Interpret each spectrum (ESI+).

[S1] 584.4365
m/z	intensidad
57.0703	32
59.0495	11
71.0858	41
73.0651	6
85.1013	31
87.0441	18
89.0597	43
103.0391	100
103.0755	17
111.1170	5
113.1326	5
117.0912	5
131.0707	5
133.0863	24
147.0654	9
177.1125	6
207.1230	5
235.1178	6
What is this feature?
Ion C29H62NO10+, likely [M+NH4]+ of C29H58O10; structure open. Class: Carboxylic acids and derivatives. Elutes at 6.0 min.
Ranked candidates for C29H58O10 [M+NH4]+: CCCCCCCCCCCCCOCCOCCOCCOCCOCCOCCOCCOCC(=O)O: 0.50; other: 0.50
Fragment ions: m/z 235.1178 C10H19O6+; m/z 207.1230 C9H19O5+; m/z 177.1125 C8H17O4+; m/z 147.0654 C6H11O4+; m/z 133.0863 C6H13O3+; m/z 131.0707 C6H11O3+; m/z 117.0912 C6H13O2+; m/z 113.1326 C8H17+; m/z 111.1170 C8H15+; m/z 103.0755 C5H11O2+; m/z 103.0391 C4H7O3+; m/z 89.0597 C4H9O2+; m/z 87.0441 C4H7O2+; m/z 85.1013 C6H13+; m/z 73.0651 C4H9O+; m/z 71.0858 C5H11+; m/z 59.0495 C3H7O+; m/z 57.0703 C4H9+

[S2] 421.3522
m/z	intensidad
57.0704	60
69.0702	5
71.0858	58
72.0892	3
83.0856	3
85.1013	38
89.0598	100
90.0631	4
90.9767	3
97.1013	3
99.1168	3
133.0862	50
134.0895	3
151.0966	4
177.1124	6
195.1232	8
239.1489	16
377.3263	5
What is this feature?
Ion C23H49O6+, likely [M+H]+ of C23H48O6; structure open. Class: Organooxygen compounds. Elutes at 6.0 min.
Ranked candidates for C23H48O6 [M+H]+: 2-[2-[2-[2-(2-tridecoxyethoxy)ethoxy]ethoxy]ethoxy]ethanol, CCCCCCCCCCCCCOCCOCCOCCOCCOCCO: 0.48; other: 0.52
Fragment ions: m/z 377.3263 C21H45O5+ (loss of C2H4O); m/z 239.1489 C10H23O6+ (loss of C13H26); m/z 195.1232 C8H19O5+; m/z 151.0966 C6H15O4+; m/z 85.1013 C6H13+; m/z 71.0858 C5H11+; m/z 69.0702 C5H9+; m/z 57.0704 C4H9+

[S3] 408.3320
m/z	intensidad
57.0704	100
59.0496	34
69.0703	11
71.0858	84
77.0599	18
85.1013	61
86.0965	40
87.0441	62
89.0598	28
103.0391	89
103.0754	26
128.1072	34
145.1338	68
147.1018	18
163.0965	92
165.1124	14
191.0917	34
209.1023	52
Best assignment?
Composition C21H46NO6+; not identified further. Class: Carboxylic acids and derivatives. Elutes at 6.0 min.
Fragment ions: m/z 209.1023 C8H17O6+ (loss of C13H29N); m/z 191.0917 C8H15O5+; m/z 165.1124 C7H17O4+; m/z 163.0965 C7H15O4+; m/z 147.1018 C7H15O3+; m/z 103.0754 C5H11O2+; m/z 103.0391 C4H7O3+; m/z 87.0441 C4H7O2+; m/z 85.1013 C6H13+; m/z 77.0599 C3H9O2+; m/z 71.0858 C5H11+; m/z 69.0703 C5H9+; m/z 59.0496 C3H7O+; m/z 57.0704 C4H9+

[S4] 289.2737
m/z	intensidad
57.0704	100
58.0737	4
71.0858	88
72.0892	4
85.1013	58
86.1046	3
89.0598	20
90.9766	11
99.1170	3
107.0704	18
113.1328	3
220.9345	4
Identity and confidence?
Ion C17H37O3+, likely [M+H]+ of C17H36O3; structure open. Class: Organooxygen compounds. Elutes at 6.1 min.
Ranked candidates for C17H36O3 [M+H]+: 2-(2-tridecoxyethoxy)ethanol, CCCCCCCCCCCCCOCCOCCO: 0.27; other: 0.73
Fragment ions: m/z 107.0704 C4H11O3+ (loss of C13H26); m/z 85.1013 C6H13+; m/z 71.0858 C5H11+; m/z 57.0704 C4H9+

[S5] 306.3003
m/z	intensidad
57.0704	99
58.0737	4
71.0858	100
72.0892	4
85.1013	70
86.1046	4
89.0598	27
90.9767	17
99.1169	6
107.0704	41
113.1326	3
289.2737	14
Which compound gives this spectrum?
Ion C17H40NO3+, likely [M+NH4]+ of C17H36O3; structure open. Class: Organooxygen compounds. Elutes at 6.1 min.
Ranked candidates for C17H36O3 [M+NH4]+: 2-(2-tridecoxyethoxy)ethanol, CCCCCCCCCCCCCOCCOCCO: 0.16; other: 0.84
Fragment ions: m/z 289.2737 C17H37O3+ (loss of NH3); m/z 107.0704 C4H11O3+ (loss of C13H29N); m/z 99.1169 C7H15+; m/z 85.1013 C6H13+; m/z 71.0858 C5H11+; m/z 57.0704 C4H9+

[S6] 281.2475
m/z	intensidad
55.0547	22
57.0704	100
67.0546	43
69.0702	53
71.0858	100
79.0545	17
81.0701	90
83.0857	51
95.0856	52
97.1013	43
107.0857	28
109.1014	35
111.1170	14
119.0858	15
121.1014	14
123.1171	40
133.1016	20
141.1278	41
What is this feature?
Composition C18H33O2+; not identified further. Class: Fatty Acyls. Elutes at 6.1 min.
Fragment ions: m/z 141.1278 C9H17O+ (loss of C9H16O); m/z 133.1016 C10H13+ (loss of C8H20O2); m/z 123.1171 C9H15+ (loss of C9H18O2); m/z 121.1014 C9H13+ (loss of C9H20O2); m/z 119.0858 C9H11+ (loss of C9H22O2); m/z 111.1170 C8H15+ (loss of C10H18O2); m/z 109.1014 C8H13+ (loss of C10H20O2); m/z 107.0857 C8H11+ (loss of C10H22O2); m/z 97.1013 C7H13+ (loss of C11H20O2); m/z 95.0856 C7H11+ (loss of C11H22O2); m/z 83.0857 C6H11+ (loss of C12H22O2); m/z 81.0701 C6H9+; m/z 79.0545 C6H7+; m/z 71.0858 C5H11+; m/z 69.0702 C5H9+; m/z 67.0546 C5H7+; m/z 57.0704 C4H9+; m/z 55.0547 C4H7+

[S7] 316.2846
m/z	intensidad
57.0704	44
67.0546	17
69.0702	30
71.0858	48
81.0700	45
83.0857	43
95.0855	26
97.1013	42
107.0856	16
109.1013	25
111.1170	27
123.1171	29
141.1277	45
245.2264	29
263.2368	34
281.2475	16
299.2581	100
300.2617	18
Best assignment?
Composition C18H38NO3+; not identified further. Class: Fatty Acyls. Elutes at 6.1 min.
Fragment ions: m/z 299.2581 C18H35O3+ (loss of NH3); m/z 281.2475 C18H33O2+ (loss of H2O + NH3); m/z 263.2368 C18H31O+ (loss of 2 H2O + NH3); m/z 245.2264 C18H29+ (loss of H9NO3); m/z 141.1277 C9H17O+ (loss of C9H21NO2); m/z 123.1171 C9H15+ (loss of C9H23NO3); m/z 111.1170 C8H15+; m/z 109.1013 C8H13+; m/z 107.0856 C8H11+; m/z 97.1013 C7H13+; m/z 95.0855 C7H11+; m/z 83.0857 C6H11+; m/z 81.0700 C6H9+; m/z 71.0858 C5H11+; m/z 69.0702 C5H9+; m/z 67.0546 C5H7+; m/z 57.0704 C4H9+

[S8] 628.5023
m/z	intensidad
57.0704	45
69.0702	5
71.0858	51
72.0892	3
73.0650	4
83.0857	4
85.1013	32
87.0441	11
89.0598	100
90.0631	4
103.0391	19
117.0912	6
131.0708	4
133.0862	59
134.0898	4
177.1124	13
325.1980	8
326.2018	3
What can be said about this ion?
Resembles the [M+NH4]+ spectrum of Polidocanol (CCCCCCCCCCCCOCCOCCOCCOCCOCCOCCOCCOCCOCCO, m/z 600.4681); the precursor differs by +C2H4. So [M+NH4]+ of C32H66O10. Reads as C2H4 more (chain two carbons longer, or two methyls). Treat the relationship as a lead only. Elutes at 6.1 min.
Fragment ions: m/z 177.1124 C8H17O4+; m/z 133.0862 C6H13O3+; m/z 131.0708 C6H11O3+; m/z 117.0912 C6H13O2+; m/z 89.0598 C4H9O2+; m/z 87.0441 C4H7O2+; m/z 85.1013 C6H13+; m/z 83.0857 C6H11+; m/z 73.0650 C4H9O+; m/z 71.0858 C5H11+; m/z 69.0702 C5H9+; m/z 57.0704 C4H9+

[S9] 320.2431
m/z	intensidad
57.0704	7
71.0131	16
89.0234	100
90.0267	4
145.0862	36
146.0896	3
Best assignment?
Composition C16H34NO5+; not identified further. Elutes at 6.2 min.
Fragment ions: m/z 145.0862 C7H13O3+ (loss of C9H21NO2); m/z 89.0234 C3H5O3+; m/z 71.0131 C3H3O2+; m/z 57.0704 C4H9+

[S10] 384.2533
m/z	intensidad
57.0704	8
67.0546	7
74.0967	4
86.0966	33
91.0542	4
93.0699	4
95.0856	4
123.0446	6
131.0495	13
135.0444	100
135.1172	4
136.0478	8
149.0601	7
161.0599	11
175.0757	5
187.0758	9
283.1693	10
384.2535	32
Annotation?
Putatively guineensine (C24H33NO3, [M+H]+): CC(C)CNC(=O)C=CC=CCCCCCCC=Cc1ccc2c(c1)OCO2 Branching and double-bond position are not determined by this spectrum. Class: Organoheterocyclic compounds / Benzodioxoles. Elutes at 6.2 min.
Fragment ions: m/z 384.2535 C24H34NO3+ (precursor); m/z 283.1693 C19H23O2+ (loss of C5H11NO); m/z 187.0758 C12H11O2+ (loss of C12H23NO); m/z 175.0757 C11H11O2+; m/z 161.0599 C10H9O2+; m/z 149.0601 C9H9O2+; m/z 135.0444 C8H7O2+; m/z 131.0495 C9H7O+; m/z 123.0446 C7H7O2+; m/z 95.0856 C7H11+; m/z 91.0542 C7H7+; m/z 86.0966 C5H12N+; m/z 74.0967 C4H12N+; m/z 67.0546 C5H7+; m/z 57.0704 C4H9+

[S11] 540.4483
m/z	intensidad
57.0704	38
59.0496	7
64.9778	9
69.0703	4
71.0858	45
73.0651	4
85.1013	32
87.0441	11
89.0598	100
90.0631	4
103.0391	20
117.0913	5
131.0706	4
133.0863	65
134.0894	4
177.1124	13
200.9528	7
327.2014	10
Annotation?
Ion C28H62NO8+, likely [M+NH4]+ of C28H58O8; structure open. Class: Organooxygen compounds. Elutes at 6.2 min.
Ranked candidates for C28H58O8 [M+NH4]+: CCCCCCCCCCCCCCOCCOCCOCCOCCOCCOCCOCCO: 0.48; other: 0.52
Fragment ions: m/z 327.2014 C14H31O8+; m/z 131.0706 C6H11O3+; m/z 117.0913 C6H13O2+; m/z 103.0391 C4H7O3+; m/z 87.0441 C4H7O2+; m/z 85.1013 C6H13+; m/z 71.0858 C5H11+; m/z 69.0703 C5H9+; m/z 59.0496 C3H7O+; m/z 57.0704 C4H9+

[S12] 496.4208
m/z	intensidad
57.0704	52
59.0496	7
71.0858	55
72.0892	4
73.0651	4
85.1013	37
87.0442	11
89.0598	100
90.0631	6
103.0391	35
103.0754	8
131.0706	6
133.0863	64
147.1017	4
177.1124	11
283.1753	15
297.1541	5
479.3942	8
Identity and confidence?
Ion C26H58NO7+, likely [M+NH4]+ of C26H54O7; structure open. Class: Organooxygen compounds. Elutes at 6.2 min.
Ranked candidates for C26H54O7 [M+NH4]+: 3,6,9,12,15,18-Hexaoxadotriacontan-1-ol, CCCCCCCCCCCCCCOCCOCCOCCOCCOCCOCCO: 0.48; other: 0.52
Fragment ions: m/z 479.3942 C26H55O7+ (loss of NH3); m/z 283.1753 C12H27O7+; m/z 147.1017 C7H15O3+; m/z 131.0706 C6H11O3+; m/z 103.0754 C5H11O2+; m/z 103.0391 C4H7O3+; m/z 87.0442 C4H7O2+; m/z 85.1013 C6H13+; m/z 71.0858 C5H11+; m/z 59.0496 C3H7O+; m/z 57.0704 C4H9+

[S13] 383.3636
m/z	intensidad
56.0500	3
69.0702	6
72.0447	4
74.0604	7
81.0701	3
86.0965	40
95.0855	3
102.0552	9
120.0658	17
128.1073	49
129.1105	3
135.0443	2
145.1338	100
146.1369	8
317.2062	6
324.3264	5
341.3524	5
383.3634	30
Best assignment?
Ion C23H47N2O2+, likely [M+H]+ of C23H46N2O2; structure open. Elutes at 6.3 min.
Ranked candidates for C23H46N2O2 [M+H]+: CCCCCCCCCCCCCCCC(=O)NCCCCCNC(C)=O (in silico): 0.19; other: 0.81
Fragment ions: m/z 383.3634 C23H47N2O2+ (precursor); m/z 341.3524 C21H45N2O+ (loss of C2H2O); m/z 324.3264 C21H42NO+ (loss of C2H5NO); m/z 145.1338 C7H17N2O+; m/z 128.1073 C7H14NO+; m/z 102.0552 C4H8NO2+; m/z 86.0965 C5H12N+; m/z 74.0604 C3H8NO+; m/z 69.0702 C5H9+

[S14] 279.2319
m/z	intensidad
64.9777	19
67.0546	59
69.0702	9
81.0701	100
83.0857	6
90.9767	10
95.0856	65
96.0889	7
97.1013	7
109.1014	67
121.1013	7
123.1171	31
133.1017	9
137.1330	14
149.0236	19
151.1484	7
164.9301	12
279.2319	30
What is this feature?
Composition C18H31O2+; not identified further. Class: Fatty Acyls. May be an in-source fragment. Elutes at 6.4 min.
Fragment ions: m/z 279.2319 C18H31O2+ (precursor); m/z 151.1484 C11H19+ (loss of C7H12O2); m/z 137.1330 C10H17+ (loss of C8H14O2); m/z 133.1017 C10H13+ (loss of C8H18O2); m/z 123.1171 C9H15+ (loss of C9H16O2); m/z 121.1013 C9H13+ (loss of C9H18O2); m/z 109.1014 C8H13+ (loss of C10H18O2); m/z 97.1013 C7H13+ (loss of C11H18O2); m/z 95.0856 C7H11+ (loss of C11H20O2); m/z 83.0857 C6H11+ (loss of C12H20O2); m/z 81.0701 C6H9+ (loss of C12H22O2); m/z 69.0702 C5H9+; m/z 67.0546 C5H7+

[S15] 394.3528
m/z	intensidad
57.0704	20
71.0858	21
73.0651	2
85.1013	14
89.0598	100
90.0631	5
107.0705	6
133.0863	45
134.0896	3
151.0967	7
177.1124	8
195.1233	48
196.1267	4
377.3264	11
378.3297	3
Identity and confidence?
Ion C21H48NO5+, likely [M+NH4]+ of C21H44O5; structure open. Class: Organooxygen compounds. Elutes at 6.4 min.
Ranked candidates for C21H44O5 [M+NH4]+: 2-[2-[2-(2-tridecoxyethoxy)ethoxy]ethoxy]ethanol, CCCCCCCCCCCCCOCCOCCOCCOCCO: 0.30; 2-[2-[2-[2-(11-methyldodecoxy)ethoxy]ethoxy]ethoxy]ethanol, CC(C)CCCCCCCCCCOCCOCCOCCOCCO: 0.05; other: 0.65
Fragment ions: m/z 377.3264 C21H45O5+ (loss of NH3); m/z 195.1233 C8H19O5+ (loss of C13H29N); m/z 151.0967 C6H15O4+; m/z 107.0705 C4H11O3+; m/z 85.1013 C6H13+; m/z 71.0858 C5H11+; m/z 57.0704 C4H9+

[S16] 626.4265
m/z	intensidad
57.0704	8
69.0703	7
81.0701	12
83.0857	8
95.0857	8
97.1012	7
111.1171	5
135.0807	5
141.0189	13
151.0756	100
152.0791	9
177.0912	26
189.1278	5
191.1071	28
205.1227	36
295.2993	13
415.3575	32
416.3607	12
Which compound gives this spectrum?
Ion C34H60NO9+, likely [M+NH4]+ of C34H56O9; structure open. Class: Prenol lipids. Elutes at 6.5 min.
Fragment ions: m/z 415.3575 C28H47O2+; m/z 295.2993 C20H39O+; m/z 205.1227 C13H17O2+; m/z 191.1071 C12H15O2+; m/z 189.1278 C13H17O+; m/z 177.0912 C11H13O2+; m/z 151.0756 C9H11O2+; m/z 141.0189 C6H5O4+; m/z 135.0807 C9H11O+; m/z 111.1171 C8H15+; m/z 97.1012 C7H13+; m/z 95.0857 C7H11+; m/z 83.0857 C6H11+; m/z 81.0701 C6H9+; m/z 69.0703 C5H9+; m/z 57.0704 C4H9+

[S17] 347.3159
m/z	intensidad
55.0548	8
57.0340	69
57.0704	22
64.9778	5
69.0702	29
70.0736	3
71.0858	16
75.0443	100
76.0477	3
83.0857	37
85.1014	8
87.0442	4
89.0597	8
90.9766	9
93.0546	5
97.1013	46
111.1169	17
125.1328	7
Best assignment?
Ion C20H43O4+, likely [M+H]+ of C20H42O4; structure open. Elutes at 6.5 min.
Ranked candidates for C20H42O4 [M+H]+: 3-(2-hydroxyheptadecoxy)propane-1,2-diol, CCCCCCCCCCCCCCCC(O)COCC(O)CO: 0.05; 1-O-(2R-methoxy-hexadecyl)-glycerol, CCCCCCCCCCCCCCC(COCC(O)CO)OC: 0.05; other: 0.90
Fragment ions: m/z 125.1328 C9H17+; m/z 111.1169 C8H15+; m/z 97.1013 C7H13+; m/z 93.0546 C3H9O3+; m/z 87.0442 C4H7O2+; m/z 85.1014 C6H13+; m/z 83.0857 C6H11+; m/z 75.0443 C3H7O2+; m/z 71.0858 C5H11+; m/z 69.0702 C5H9+; m/z 57.0704 C4H9+; m/z 57.0340 C3H5O+; m/z 55.0548 C4H7+

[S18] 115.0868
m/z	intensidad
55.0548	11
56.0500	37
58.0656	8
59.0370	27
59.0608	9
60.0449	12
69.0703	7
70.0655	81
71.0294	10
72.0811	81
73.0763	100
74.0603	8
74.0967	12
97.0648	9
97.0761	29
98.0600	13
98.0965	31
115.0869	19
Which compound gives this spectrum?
Ion C5H11N2O+, likely [M+H]+ of C5H10N2O; structure open. Elutes at 6.7 min.
Fragment ions: m/z 115.0869 C5H11N2O+ (precursor); m/z 98.0600 C5H8NO+ (loss of NH3); m/z 97.0761 C5H9N2+ (loss of H2O); m/z 74.0603 C3H8NO+ (loss of C2H3N); m/z 73.0763 C3H9N2+ (loss of C2H2O); m/z 72.0811 C4H10N+ (loss of HNCO); m/z 70.0655 C4H8N+ (loss of CH3NO); m/z 60.0449 C2H6NO+ (loss of C3H5N); m/z 59.0608 C2H7N2+ (loss of C3H4O); m/z 58.0656 C3H8N+ (loss of C2H3NO); m/z 56.0500 C3H6N+ (loss of C2H5NO); m/z 55.0548 C4H7+ (loss of CH4N2O)

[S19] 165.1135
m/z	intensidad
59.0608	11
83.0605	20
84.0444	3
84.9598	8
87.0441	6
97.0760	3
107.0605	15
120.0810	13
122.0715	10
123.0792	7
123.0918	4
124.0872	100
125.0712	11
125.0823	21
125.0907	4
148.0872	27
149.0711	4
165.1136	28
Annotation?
Composition C8H13N4+; not identified further. Elutes at 6.7 min.
Fragment ions: m/z 165.1136 C8H13N4+ (precursor); m/z 148.0872 C8H10N3+ (loss of NH3); m/z 125.0823 C5H9N4+ (loss of C3H4); m/z 124.0872 C6H10N3+ (loss of C2H3N); m/z 122.0715 C6H8N3+ (loss of C2H5N); m/z 107.0605 C6H7N2+ (loss of C2H6N2); m/z 83.0605 C4H7N2+ (loss of C4H6N2); m/z 59.0608 C2H7N2+ (loss of C6H6N2)

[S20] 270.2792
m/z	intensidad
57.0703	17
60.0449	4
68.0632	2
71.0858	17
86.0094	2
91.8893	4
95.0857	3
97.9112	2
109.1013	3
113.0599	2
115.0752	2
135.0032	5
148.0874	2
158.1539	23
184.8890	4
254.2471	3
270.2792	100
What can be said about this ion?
Ion C17H36NO+, likely [M+H]+ of C17H35NO; structure open. Elutes at 6.7 min.
Ranked candidates for C17H35NO [M+H]+: N,N-bis(2-ethylhexyl)formamide, CCCCC(CC)CN(C=O)CC(CC)CCCC: 0.28; N,N-dioctylformamide, CCCCCCCCN(C=O)CCCCCCCC: 0.06; N-octylnonanamide, CCCCCCCCNC(=O)CCCCCCCC: 0.04; other: 0.62
Fragment ions: m/z 270.2792 C17H36NO+ (precursor); m/z 158.1539 C9H20NO+ (loss of C8H16); m/z 109.1013 C8H13+ (loss of C9H23NO); m/z 95.0857 C7H11+ (loss of C10H25NO); m/z 71.0858 C5H11+ (loss of C12H25NO); m/z 60.0449 C2H6NO+; m/z 57.0703 C4H9+

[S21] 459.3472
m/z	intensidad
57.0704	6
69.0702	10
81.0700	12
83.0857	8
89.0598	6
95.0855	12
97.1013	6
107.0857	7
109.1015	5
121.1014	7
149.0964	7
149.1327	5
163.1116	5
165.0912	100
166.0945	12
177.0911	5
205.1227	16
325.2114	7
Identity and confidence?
Composition C29H47O4+; not identified further. Class: Prenol lipids. Elutes at 6.7 min.
Fragment ions: m/z 205.1227 C13H17O2+; m/z 177.0911 C11H13O2+; m/z 165.0912 C10H13O2+; m/z 163.1116 C11H15O+; m/z 149.1327 C11H17+; m/z 149.0964 C10H13O+; m/z 121.1014 C9H13+; m/z 109.1015 C8H13+; m/z 107.0857 C8H11+; m/z 97.1013 C7H13+; m/z 95.0855 C7H11+; m/z 83.0857 C6H11+; m/z 81.0700 C6H9+; m/z 69.0702 C5H9+; m/z 57.0704 C4H9+

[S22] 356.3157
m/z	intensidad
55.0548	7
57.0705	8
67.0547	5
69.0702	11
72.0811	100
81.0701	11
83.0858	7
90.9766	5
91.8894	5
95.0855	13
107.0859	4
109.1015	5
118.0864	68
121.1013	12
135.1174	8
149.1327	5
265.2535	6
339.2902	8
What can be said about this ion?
Composition C21H42NO3+; not identified further. Class: Carboxylic acids and derivatives. Elutes at 6.7 min.
Fragment ions: m/z 339.2902 C21H39O3+ (loss of NH3); m/z 265.2535 C18H33O+ (loss of C3H9NO2); m/z 149.1327 C11H17+; m/z 135.1174 C10H15+; m/z 121.1013 C9H13+; m/z 118.0864 C5H12NO2+; m/z 109.1015 C8H13+; m/z 107.0859 C8H11+; m/z 95.0855 C7H11+; m/z 83.0858 C6H11+; m/z 81.0701 C6H9+; m/z 72.0811 C4H10N+; m/z 69.0702 C5H9+; m/z 67.0547 C5H7+; m/z 57.0705 C4H9+; m/z 55.0548 C4H7+

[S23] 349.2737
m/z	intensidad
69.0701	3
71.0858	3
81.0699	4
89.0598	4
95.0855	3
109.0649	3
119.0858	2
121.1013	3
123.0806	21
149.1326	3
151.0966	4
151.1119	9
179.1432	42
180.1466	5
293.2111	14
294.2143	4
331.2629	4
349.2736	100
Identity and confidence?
Composition C22H37O3+; not identified further. Elutes at 6.7 min.
Fragment ions: m/z 349.2736 C22H37O3+ (precursor); m/z 331.2629 C22H35O2+ (loss of H2O); m/z 293.2111 C18H29O3+ (loss of C4H8); m/z 179.1432 C12H19O+ (loss of C10H18O2); m/z 151.1119 C10H15O+ (loss of C12H22O2); m/z 149.1326 C11H17+; m/z 123.0806 C8H11O+; m/z 121.1013 C9H13+; m/z 119.0858 C9H11+; m/z 109.0649 C7H9O+; m/z 95.0855 C7H11+; m/z 81.0699 C6H9+; m/z 71.0858 C5H11+; m/z 69.0701 C5H9+

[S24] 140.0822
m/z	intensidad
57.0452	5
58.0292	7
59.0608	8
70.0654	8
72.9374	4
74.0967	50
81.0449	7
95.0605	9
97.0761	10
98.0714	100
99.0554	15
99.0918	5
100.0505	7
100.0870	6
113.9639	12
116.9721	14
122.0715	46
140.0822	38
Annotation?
Ion C6H10N3O+, likely [M+H]+ of C6H9N3O; structure open. Elutes at 6.8 min.
Fragment ions: m/z 140.0822 C6H10N3O+ (precursor); m/z 122.0715 C6H8N3+ (loss of H2O); m/z 100.0505 C3H6N3O+ (loss of C3H4); m/z 99.0554 C4H7N2O+ (loss of C2H3N); m/z 98.0714 C4H8N3+ (loss of C2H2O); m/z 97.0761 C5H9N2+ (loss of HNCO); m/z 95.0605 C5H7N2+ (loss of CH3NO); m/z 81.0449 C4H5N2+ (loss of C2H5NO); m/z 70.0654 C4H8N+ (loss of C2H2N2O); m/z 59.0608 C2H7N2+ (loss of C4H3NO); m/z 58.0292 C2H4NO+ (loss of C4H6N2); m/z 57.0452 C2H5N2+ (loss of C4H5NO)

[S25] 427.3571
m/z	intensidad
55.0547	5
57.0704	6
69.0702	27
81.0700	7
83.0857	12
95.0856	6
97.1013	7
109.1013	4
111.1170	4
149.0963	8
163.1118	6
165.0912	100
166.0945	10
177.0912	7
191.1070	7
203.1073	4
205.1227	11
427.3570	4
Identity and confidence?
Composition C29H47O2+; not identified further. Class: Prenol lipids. Elutes at 6.9 min.
Fragment ions: m/z 427.3570 C29H47O2+ (precursor); m/z 205.1227 C13H17O2+; m/z 203.1073 C13H15O2+; m/z 191.1070 C12H15O2+; m/z 177.0912 C11H13O2+; m/z 165.0912 C10H13O2+; m/z 163.1118 C11H15O+; m/z 149.0963 C10H13O+; m/z 97.1013 C7H13+; m/z 95.0856 C7H11+; m/z 83.0857 C6H11+; m/z 81.0700 C6H9+; m/z 69.0702 C5H9+; m/z 57.0704 C4H9+; m/z 55.0547 C4H7+

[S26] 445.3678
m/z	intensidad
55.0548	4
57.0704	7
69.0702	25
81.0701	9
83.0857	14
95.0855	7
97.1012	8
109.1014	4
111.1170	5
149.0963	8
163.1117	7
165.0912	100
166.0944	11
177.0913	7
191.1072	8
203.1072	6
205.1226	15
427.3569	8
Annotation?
Ion C29H49O3+, likely [M+H]+ of C29H48O3; structure open. Class: Prenol lipids. Elutes at 6.9 min.
Ranked candidates for C29H48O3 [M+H]+: Cc1c(C)c2c(c(C)c1O)CC(=O)C(C)(CCCC(C)CCCC(C)CCCC(C)C)O2: 0.17; Cc1c(C)c2c(c(C)c1O)CCC(C)(CCCC(C)CCCC(C)CCCC1(C)CO1)O2 (in silico): 0.06; other: 0.77
Fragment ions: m/z 427.3569 C29H47O2+ (loss of H2O); m/z 205.1226 C13H17O2+; m/z 203.1072 C13H15O2+; m/z 191.1072 C12H15O2+; m/z 177.0913 C11H13O2+; m/z 165.0912 C10H13O2+; m/z 163.1117 C11H15O+; m/z 149.0963 C10H13O+; m/z 111.1170 C8H15+; m/z 109.1014 C8H13+; m/z 97.1012 C7H13+; m/z 95.0855 C7H11+; m/z 83.0857 C6H11+; m/z 81.0701 C6H9+; m/z 69.0702 C5H9+; m/z 57.0704 C4H9+; m/z 55.0548 C4H7+

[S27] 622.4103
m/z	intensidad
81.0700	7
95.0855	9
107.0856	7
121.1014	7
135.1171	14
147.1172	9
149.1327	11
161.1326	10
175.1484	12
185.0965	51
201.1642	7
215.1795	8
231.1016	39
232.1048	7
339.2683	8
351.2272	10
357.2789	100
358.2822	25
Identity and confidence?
Ion C38H56NO6+, likely [M+NH4]+ of C38H52O6; structure open. Class: Steroids and steroid derivatives. Elutes at 6.9 min.
Ranked candidates for C38H52O6 [M+NH4]+: COc1ccc2cc(C(C)C(=O)OC3CCC4(C)C(C3)CC(O)C3C4CCC4(C)C(C(C)CCC(=O)O)CCC34)ccc2c1 (in silico): 0.09; COc1ccc2cc(C(C)C(=O)OC3CCC4(C)C(CCC5C4CC(O)C4(C)C(C(C)CCC(=O)O)CCC54)C3)ccc2c1 (in silico): 0.03; other: 0.88
Fragment ions: m/z 357.2789 C24H37O2+; m/z 339.2683 C24H35O+; m/z 231.1016 C14H15O3+; m/z 215.1795 C16H23+; m/z 201.1642 C15H21+; m/z 185.0965 C13H13O+; m/z 175.1484 C13H19+; m/z 161.1326 C12H17+; m/z 149.1327 C11H17+; m/z 147.1172 C11H15+; m/z 135.1171 C10H15+; m/z 121.1014 C9H13+; m/z 107.0856 C8H11+; m/z 95.0855 C7H11+; m/z 81.0700 C6H9+

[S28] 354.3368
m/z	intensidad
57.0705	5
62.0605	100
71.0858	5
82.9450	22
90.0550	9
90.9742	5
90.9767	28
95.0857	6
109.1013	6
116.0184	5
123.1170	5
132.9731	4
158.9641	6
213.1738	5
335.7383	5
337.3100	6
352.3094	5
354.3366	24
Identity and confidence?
[M+H]+ of NAE 20:1, C22H43NO2 (rule-based lipid annotation). Elutes at 6.9 min.
Fragment ions: m/z 354.3366 C22H44NO2+ (precursor); m/z 337.3100 C22H41O2+ (loss of NH3); m/z 123.1170 C9H15+; m/z 109.1013 C8H13+; m/z 95.0857 C7H11+; m/z 90.0550 C3H8NO2+; m/z 71.0858 C5H11+; m/z 62.0605 C2H8NO+; m/z 57.0705 C4H9+

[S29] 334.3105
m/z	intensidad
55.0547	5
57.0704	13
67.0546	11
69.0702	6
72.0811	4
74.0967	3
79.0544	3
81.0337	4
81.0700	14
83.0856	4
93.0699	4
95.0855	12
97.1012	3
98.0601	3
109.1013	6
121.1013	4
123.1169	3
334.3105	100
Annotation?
Composition C22H40NO+; not identified further. Class: Fatty Acyls. Elutes at 7.1 min.
Fragment ions: m/z 334.3105 C22H40NO+ (precursor); m/z 123.1169 C9H15+; m/z 121.1013 C9H13+; m/z 109.1013 C8H13+; m/z 98.0601 C5H8NO+; m/z 97.1012 C7H13+; m/z 95.0855 C7H11+; m/z 93.0699 C7H9+; m/z 83.0856 C6H11+; m/z 81.0700 C6H9+; m/z 81.0337 C5H5O+; m/z 79.0544 C6H7+; m/z 74.0967 C4H12N+; m/z 72.0811 C4H10N+; m/z 69.0702 C5H9+; m/z 67.0546 C5H7+; m/z 57.0704 C4H9+; m/z 55.0547 C4H7+

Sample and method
Organism: Homo sapiens
MS platform: Q Exactive
Study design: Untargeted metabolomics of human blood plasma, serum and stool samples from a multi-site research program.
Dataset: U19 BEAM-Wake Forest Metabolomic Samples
Tags: Serum, Plasma, Fecal
